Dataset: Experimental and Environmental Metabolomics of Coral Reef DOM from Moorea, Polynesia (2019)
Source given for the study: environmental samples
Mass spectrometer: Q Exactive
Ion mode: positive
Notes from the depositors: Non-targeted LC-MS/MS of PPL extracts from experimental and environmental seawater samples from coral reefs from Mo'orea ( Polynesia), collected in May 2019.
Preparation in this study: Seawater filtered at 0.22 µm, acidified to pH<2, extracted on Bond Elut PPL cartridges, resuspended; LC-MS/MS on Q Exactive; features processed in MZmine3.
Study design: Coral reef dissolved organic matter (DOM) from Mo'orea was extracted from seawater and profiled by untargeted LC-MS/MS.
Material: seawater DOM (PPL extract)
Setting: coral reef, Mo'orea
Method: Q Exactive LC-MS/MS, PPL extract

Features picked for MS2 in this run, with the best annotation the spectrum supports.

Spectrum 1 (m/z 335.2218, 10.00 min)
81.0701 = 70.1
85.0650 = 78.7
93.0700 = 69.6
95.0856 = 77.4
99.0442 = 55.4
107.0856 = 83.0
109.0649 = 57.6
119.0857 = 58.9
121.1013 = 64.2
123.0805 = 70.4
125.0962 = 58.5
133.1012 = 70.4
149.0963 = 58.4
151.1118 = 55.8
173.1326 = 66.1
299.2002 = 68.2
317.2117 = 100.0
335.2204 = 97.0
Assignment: Ion formula C20H31O4+; adduct and structure open.
Annotated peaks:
335.2204: C20H31O4+ (precursor)
317.2117: C20H29O3+ (loss of H2O)
299.2002: C20H27O2+ (loss of 2 H2O)
173.1326: C13H17+ (loss of C7H14O4)
151.1118: C10H15O+ (loss of C10H16O3)
125.0962: C8H13O+
119.0857: C9H11+
109.0649: C7H9O+
107.0856: C8H11+
99.0442: C5H7O2+
95.0856: C7H11+
93.0700: C7H9+
85.0650: C5H9O+
81.0701: C6H9+

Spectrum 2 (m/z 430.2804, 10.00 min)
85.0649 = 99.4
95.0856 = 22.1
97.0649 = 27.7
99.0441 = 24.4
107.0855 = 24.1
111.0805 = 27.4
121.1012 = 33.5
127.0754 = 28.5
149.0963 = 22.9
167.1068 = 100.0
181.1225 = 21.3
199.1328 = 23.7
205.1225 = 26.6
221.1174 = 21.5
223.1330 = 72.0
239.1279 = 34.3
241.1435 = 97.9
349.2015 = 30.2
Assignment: Ion C22H40NO7+, likely [M+NH4]+ of C22H36O7; structure open.
Annotated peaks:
349.2015: C20H29O5+ (loss of C2H11NO2)
241.1435: C13H21O4+ (loss of C9H19NO3)
239.1279: C13H19O4+ (loss of C9H21NO3)
223.1330: C13H19O3+
221.1174: C13H17O3+
205.1225: C13H17O2+
199.1328: C11H19O3+
181.1225: C11H17O2+
167.1068: C10H15O2+
127.0754: C7H11O2+
111.0805: C7H11O+
107.0855: C8H11+
99.0441: C5H7O2+
97.0649: C6H9O+
95.0856: C7H11+
85.0649: C5H9O+

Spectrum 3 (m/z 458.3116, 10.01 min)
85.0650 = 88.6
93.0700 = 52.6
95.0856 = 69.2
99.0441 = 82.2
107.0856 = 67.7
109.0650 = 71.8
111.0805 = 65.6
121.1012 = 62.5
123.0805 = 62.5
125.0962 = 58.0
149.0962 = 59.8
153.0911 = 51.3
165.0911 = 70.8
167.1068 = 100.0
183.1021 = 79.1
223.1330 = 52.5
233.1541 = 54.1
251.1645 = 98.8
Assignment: Ion formula C24H44NO7+; adduct and structure open.
Annotated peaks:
251.1645: C15H23O3+
233.1541: C15H21O2+
223.1330: C13H19O3+
183.1021: C10H15O3+
167.1068: C10H15O2+
125.0962: C8H13O+
111.0805: C7H11O+
109.0650: C7H9O+
107.0856: C8H11+
99.0441: C5H7O2+
95.0856: C7H11+
93.0700: C7H9+
85.0650: C5H9O+

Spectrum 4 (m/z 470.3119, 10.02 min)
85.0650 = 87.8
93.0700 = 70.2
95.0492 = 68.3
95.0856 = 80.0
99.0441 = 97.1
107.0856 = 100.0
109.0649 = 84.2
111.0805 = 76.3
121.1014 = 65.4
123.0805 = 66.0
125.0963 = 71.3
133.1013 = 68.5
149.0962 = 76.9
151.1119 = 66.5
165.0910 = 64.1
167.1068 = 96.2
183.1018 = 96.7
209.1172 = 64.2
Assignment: Ion formula C25H44NO7+; adduct and structure open.
Annotated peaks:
209.1172: C12H17O3+
183.1018: C10H15O3+
167.1068: C10H15O2+
151.1119: C10H15O+
125.0963: C8H13O+
111.0805: C7H11O+
109.0649: C7H9O+
107.0856: C8H11+
99.0441: C5H7O2+
95.0856: C7H11+
95.0492: C6H7O+
93.0700: C7H9+
85.0650: C5H9O+

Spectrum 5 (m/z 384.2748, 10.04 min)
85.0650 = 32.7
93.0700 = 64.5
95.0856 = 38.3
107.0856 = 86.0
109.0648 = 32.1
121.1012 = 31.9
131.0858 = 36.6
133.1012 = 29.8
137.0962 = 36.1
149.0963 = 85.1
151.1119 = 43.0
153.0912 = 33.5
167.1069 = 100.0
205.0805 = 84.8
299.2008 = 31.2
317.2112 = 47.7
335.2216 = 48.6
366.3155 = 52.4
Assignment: Ion C21H38NO5+, likely [M+NH4]+ of C21H34O5; structure open.
Annotated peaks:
335.2216: C20H31O4+ (loss of CH7NO)
317.2112: C20H29O3+ (loss of CH9NO2)
299.2008: C20H27O2+ (loss of CH11NO3)
167.1069: C10H15O2+
151.1119: C10H15O+
137.0962: C9H13O+
131.0858: C10H11+
109.0648: C7H9O+
107.0856: C8H11+
95.0856: C7H11+
93.0700: C7H9+
85.0650: C5H9O+

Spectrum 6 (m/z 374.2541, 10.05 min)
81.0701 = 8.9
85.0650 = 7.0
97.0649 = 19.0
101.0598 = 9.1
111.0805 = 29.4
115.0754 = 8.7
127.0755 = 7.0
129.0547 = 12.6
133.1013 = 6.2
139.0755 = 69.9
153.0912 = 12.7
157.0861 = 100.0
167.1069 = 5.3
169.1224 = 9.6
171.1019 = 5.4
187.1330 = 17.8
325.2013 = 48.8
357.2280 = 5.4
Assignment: Ion formula C19H36NO6+; adduct and structure open.
Annotated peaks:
357.2280: C19H33O6+ (loss of NH3)
325.2013: C18H29O5+ (loss of CH7NO)
187.1330: C10H19O3+ (loss of C9H17NO3)
171.1019: C9H15O3+
169.1224: C10H17O2+
167.1069: C10H15O2+
157.0861: C8H13O3+
129.0547: C6H9O3+
127.0755: C7H11O2+
115.0754: C6H11O2+
111.0805: C7H11O+
101.0598: C5H9O2+
97.0649: C6H9O+
85.0650: C5H9O+
81.0701: C6H9+

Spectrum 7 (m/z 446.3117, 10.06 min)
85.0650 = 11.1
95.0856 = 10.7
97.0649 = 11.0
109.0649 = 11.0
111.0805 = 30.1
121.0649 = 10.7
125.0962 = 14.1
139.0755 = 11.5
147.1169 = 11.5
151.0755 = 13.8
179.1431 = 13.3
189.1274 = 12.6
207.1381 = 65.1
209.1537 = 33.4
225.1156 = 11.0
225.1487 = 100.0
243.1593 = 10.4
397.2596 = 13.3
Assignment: Ion C23H44NO7+, likely [M+NH4]+ of C23H40O7; structure open.
Annotated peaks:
397.2596: C22H37O6+ (loss of CH7NO)
243.1593: C13H23O4+
225.1487: C13H21O3+
225.1156: C15H15NO+•
209.1537: C13H21O2+
207.1381: C13H19O2+
189.1274: C13H17O+
179.1431: C12H19O+
151.0755: C9H11O2+
147.1169: C11H15+
125.0962: C8H13O+
121.0649: C8H9O+
111.0805: C7H11O+
109.0649: C7H9O+
97.0649: C6H9O+
95.0856: C7H11+
85.0650: C5H9O+

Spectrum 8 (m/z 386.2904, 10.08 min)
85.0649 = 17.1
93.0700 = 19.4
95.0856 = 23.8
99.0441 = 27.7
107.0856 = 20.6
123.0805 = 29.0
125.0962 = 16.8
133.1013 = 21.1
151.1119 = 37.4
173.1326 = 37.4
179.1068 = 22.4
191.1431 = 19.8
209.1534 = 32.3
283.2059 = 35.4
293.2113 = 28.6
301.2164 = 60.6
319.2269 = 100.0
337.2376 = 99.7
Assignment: Ion formula C21H40NO5+; adduct and structure open.
Annotated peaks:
337.2376: C20H33O4+ (loss of CH7NO)
319.2269: C20H31O3+ (loss of CH9NO2)
301.2164: C20H29O2+ (loss of CH11NO3)
293.2113: C18H29O3+ (loss of C3H11NO2)
283.2059: C20H27O+ (loss of CH13NO4)
209.1534: C13H21O2+ (loss of C8H19NO3)
191.1431: C13H19O+ (loss of C8H21NO4)
179.1068: C11H15O2+
173.1326: C13H17+
151.1119: C10H15O+
125.0962: C8H13O+
107.0856: C8H11+
99.0441: C5H7O2+
95.0856: C7H11+
93.0700: C7H9+
85.0649: C5H9O+
